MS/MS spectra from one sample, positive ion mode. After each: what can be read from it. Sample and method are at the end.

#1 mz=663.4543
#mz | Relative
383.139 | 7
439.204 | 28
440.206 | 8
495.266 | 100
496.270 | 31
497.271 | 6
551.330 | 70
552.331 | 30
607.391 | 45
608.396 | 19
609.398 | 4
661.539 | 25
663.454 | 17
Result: Assigned ions: 551.330 C34H48O4P+, 495.266 C30H40O4P+. Level 2: Tris(2,4-di-tert-butylphenyl)phosphate | C42H63O4P | [M+H]+ | C(C)(C)(C)c1ccc(OP(=O)(Oc2ccc(C(C)(C)C)cc2C(C)(C)C)Oc2ccc(C(C)(C)C)cc2C(C)(C)C)c(C(C)(C)C)c1. (Organic phosphoric acids and derivatives). Retention time: 703 s.

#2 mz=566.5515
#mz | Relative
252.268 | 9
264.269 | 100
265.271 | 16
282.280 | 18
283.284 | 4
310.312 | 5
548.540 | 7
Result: Main product ions: 548.540 C36H70NO2+, 282.280 C18H36NO+, 264.269 C18H34N+, 252.268 C17H34N+. ceramide; Cer 18:1;O2/18:0; C36H71NO3; [M+H]+. Retention time: 721 s.

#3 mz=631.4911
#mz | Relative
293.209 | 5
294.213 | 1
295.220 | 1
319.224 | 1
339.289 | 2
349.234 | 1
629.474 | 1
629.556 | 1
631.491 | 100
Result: Tentative composition C37H68NaO6+. Retention time: 660 s.

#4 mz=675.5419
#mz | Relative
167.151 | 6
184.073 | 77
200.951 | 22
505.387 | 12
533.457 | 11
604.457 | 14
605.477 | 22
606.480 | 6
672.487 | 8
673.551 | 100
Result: sphingomyelin; SM 32:1;O2; C37H75N2O6P; [M+H]+. Only the total of carbons and double bonds is known. Retention time: 625 s.

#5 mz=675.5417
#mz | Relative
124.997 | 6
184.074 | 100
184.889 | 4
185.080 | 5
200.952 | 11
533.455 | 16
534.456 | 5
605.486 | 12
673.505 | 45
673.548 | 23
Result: Fragments: 605.486 C34H70O6P+, 184.074 C5H15NO4P+. sphingomyelin; SM 32:1;O2; C37H75N2O6P; [M+H]+. Retention time: 621 s.

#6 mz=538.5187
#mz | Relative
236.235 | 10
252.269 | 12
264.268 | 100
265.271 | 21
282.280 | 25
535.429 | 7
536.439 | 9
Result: Peaks explained: 282.280 C18H36NO+, 264.268 C18H34N+. Head-group and chain ions give ceramide: Cer 18:1;O2/16:0, C34H67NO3, [M+H]+. Retention time: 682 s.

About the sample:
Source given for the study: food metagenome
Mass spectrometer: maXis
Preparation in this study: Ethanol-water (19:1) extraction using FoodOmics protocol; sulfadimethoxine internal standard; C18 reverse-phase UHPLC; Bruker maXis Impact HD, ESI positive, MS and MS/MS.
Strain: conventional ground beef
Extract: ethanol-water (19:1)
Method: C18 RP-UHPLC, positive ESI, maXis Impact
Material: ground meat
Study: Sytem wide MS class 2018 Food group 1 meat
Tags: meat, food, GFOP
Accession: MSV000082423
